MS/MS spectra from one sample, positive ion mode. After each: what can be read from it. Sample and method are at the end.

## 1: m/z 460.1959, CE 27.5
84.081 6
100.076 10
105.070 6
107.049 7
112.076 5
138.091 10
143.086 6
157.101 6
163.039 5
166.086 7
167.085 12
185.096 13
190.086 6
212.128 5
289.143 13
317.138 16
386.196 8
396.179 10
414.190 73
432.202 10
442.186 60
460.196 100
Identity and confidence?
Composition C24H30NO8+; not identified further.

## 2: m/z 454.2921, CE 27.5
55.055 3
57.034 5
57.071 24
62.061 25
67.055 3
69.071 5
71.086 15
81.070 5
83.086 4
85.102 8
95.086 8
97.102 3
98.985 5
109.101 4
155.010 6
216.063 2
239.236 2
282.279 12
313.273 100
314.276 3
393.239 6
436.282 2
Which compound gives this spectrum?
lysophosphatidylethanolamine; LPE 16:0; C21H44NO7P; [M+H]+.

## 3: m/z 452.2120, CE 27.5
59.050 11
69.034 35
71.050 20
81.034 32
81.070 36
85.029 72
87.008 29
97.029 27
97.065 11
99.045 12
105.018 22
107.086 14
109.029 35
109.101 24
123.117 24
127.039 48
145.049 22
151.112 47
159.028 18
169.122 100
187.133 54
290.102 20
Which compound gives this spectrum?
C19H34NO11+; most likely C19H30O11 as [M+NH4]+. No structure assigned.

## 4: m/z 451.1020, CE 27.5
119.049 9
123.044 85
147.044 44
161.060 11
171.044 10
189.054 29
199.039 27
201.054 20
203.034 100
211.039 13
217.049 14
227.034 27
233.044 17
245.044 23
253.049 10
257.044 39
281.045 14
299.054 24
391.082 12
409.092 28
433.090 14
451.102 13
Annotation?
Composition C24H19O9+; not identified further.

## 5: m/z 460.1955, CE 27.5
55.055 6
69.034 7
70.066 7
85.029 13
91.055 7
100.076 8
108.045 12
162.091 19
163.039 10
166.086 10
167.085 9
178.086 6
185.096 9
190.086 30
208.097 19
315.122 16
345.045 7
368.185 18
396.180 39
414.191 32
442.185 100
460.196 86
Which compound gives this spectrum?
Composition C24H30NO8+; not identified further.

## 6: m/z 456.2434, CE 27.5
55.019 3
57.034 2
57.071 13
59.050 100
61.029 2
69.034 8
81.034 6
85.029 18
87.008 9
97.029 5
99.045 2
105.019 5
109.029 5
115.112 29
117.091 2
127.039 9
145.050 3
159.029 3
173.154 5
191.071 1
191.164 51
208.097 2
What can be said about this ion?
C19H38NO11+; most likely C19H34O11 as [M+NH4]+. No structure assigned. Likely class: Fatty Acyls.

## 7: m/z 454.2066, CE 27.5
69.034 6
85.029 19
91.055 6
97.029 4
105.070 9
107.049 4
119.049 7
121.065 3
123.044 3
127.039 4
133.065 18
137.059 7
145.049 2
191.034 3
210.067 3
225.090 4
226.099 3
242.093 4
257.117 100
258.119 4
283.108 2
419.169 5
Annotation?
C22H32NO9+; most likely C22H28O9 as [M+NH4]+. No structure assigned.

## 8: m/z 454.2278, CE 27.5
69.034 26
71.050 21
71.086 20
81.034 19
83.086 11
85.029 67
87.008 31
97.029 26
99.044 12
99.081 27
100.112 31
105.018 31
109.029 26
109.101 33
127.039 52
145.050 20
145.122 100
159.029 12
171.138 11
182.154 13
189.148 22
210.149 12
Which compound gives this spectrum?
Composition C19H36NO11+; not identified further.

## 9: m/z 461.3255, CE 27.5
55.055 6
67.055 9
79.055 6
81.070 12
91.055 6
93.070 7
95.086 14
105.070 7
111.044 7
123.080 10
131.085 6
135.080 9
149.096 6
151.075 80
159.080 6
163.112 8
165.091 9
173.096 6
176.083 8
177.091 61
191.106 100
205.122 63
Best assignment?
Composition C28H45O5+; not identified further.

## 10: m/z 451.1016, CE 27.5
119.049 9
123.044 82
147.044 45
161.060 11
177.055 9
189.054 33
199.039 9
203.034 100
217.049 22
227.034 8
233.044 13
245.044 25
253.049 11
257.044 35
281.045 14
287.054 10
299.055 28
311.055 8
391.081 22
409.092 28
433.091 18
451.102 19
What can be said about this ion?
Composition C24H19O9+; not identified further.

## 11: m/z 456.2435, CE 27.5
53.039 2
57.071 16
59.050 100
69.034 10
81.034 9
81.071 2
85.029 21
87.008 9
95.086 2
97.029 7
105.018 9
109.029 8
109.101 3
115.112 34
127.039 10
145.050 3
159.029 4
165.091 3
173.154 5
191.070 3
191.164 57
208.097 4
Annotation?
C19H38NO11+; most likely C19H34O11 as [M+NH4]+. No structure assigned. Likely class: Fatty Acyls.

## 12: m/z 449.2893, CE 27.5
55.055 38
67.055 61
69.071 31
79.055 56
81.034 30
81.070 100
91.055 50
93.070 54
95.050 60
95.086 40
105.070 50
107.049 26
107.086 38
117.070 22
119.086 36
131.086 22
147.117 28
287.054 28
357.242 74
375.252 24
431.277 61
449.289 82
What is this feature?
Composition C26H41O6+; not identified further.

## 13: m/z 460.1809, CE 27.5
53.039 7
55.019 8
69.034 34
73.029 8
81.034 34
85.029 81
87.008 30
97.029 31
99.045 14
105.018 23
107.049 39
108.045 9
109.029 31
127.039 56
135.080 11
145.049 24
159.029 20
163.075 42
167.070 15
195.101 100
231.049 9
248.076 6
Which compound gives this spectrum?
C20H30NO11+; most likely C20H26O11 as [M+NH4]+. No structure assigned.
Possible structures for C20H26O11 [M+NH4]+ (probability): C=CCc1cc(OC)c(OC2OC(COC(=O)CC(=O)O)C(O)C(O)C2O)c(OC)c1 (in silico) (0.11) | something else (0.89)

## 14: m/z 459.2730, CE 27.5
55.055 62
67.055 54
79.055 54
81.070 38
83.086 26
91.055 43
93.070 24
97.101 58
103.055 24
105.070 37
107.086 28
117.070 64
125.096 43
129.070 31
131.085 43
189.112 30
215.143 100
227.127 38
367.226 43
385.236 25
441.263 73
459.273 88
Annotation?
Composition C27H39O6+; not identified further.

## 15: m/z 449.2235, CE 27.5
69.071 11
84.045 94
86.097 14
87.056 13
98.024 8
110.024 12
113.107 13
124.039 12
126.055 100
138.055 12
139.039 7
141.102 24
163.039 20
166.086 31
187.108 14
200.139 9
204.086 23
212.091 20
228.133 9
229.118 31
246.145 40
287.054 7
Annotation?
C18H33N4O9+; most likely C18H32N4O9 as [M+H]+. No structure assigned.
Possible structures for C18H32N4O9 [M+H]+ (probability): CCC(C)C(NC(=O)C(N)CC(=O)NC1OC(CO)C(O)C(O)C1NC(C)=O)C(=O)O (in silico) (0.09) | CC(=O)NC1C(NC(=O)CC(N)C(=O)NC(CC(C)C)C(=O)O)OC(CO)C(O)C1O (in silico) (0.03) | something else (0.88)

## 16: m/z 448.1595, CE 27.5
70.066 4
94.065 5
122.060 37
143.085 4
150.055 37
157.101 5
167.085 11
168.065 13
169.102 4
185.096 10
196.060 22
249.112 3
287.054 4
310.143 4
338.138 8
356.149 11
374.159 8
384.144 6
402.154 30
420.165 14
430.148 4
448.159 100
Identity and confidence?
Composition C22H26NO9+; not identified further.

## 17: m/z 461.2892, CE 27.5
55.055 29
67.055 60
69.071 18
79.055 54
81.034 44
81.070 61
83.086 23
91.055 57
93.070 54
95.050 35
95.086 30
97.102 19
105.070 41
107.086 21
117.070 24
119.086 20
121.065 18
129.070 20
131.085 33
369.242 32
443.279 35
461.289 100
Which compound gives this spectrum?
Composition C27H41O6+; not identified further.

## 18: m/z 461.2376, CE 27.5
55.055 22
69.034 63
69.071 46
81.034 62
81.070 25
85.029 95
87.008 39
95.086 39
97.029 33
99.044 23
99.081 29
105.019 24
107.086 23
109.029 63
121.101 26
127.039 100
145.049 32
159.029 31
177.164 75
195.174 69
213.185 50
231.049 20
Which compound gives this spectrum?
Composition C22H37O10+; not identified further.

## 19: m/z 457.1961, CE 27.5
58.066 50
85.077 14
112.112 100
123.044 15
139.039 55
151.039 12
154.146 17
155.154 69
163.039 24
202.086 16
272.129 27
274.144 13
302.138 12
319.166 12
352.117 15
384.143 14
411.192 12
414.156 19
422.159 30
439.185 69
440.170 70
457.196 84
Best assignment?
Composition C24H29N2O7+; not identified further.

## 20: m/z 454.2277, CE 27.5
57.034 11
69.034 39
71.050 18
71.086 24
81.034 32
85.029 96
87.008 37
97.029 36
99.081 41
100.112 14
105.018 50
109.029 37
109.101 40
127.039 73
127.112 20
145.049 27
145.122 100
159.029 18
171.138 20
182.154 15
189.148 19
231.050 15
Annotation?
C19H36NO11+; most likely C19H32O11 as [M+NH4]+. No structure assigned.

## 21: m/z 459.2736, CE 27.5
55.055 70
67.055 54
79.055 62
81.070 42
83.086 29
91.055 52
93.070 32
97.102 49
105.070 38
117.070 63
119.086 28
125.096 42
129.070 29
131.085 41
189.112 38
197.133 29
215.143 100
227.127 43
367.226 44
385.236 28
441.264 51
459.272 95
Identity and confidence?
Composition C27H39O6+; not identified further.

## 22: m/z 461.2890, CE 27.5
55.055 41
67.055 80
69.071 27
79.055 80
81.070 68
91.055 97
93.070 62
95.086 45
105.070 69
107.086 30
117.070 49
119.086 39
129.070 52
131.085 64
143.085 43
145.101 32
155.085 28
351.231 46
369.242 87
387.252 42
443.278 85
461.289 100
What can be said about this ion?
Composition C27H41O6+; not identified further.

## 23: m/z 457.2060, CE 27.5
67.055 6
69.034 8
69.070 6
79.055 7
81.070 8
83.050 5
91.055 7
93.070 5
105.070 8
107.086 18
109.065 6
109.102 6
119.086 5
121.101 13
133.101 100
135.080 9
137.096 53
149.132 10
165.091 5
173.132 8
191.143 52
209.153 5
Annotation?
Composition C22H33O10+; not identified further. Likely class: Fatty Acyls.

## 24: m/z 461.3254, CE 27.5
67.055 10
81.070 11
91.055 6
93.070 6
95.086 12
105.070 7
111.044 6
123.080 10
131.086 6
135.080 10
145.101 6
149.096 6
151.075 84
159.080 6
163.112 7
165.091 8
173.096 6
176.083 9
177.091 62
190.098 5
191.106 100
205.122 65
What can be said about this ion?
Composition C28H45O5+; not identified further.

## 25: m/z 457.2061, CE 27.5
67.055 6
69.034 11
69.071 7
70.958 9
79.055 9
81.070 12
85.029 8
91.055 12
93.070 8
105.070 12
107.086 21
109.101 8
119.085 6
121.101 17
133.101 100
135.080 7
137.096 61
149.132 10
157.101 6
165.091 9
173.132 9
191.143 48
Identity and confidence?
C22H33O10+; most likely C22H32O10 as [M+H]+. No structure assigned. Likely class: Fatty Acyls.
Possible structures for C22H32O10 [M+H]+ (probability): CC1=CC(=O)CC(C)(C)C1C=CC(C)OC1OC(COC(=O)CC(=O)O)C(O)C(O)C1O (in silico) (0.21) | something else (0.79)

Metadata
Species named by the depositors: Dioscorea bulbifera
Mass spectrometer: Q Exactive
Data set: Reference metabolome of Dioscorea bulbifera, several tissues, redundant spectra removed
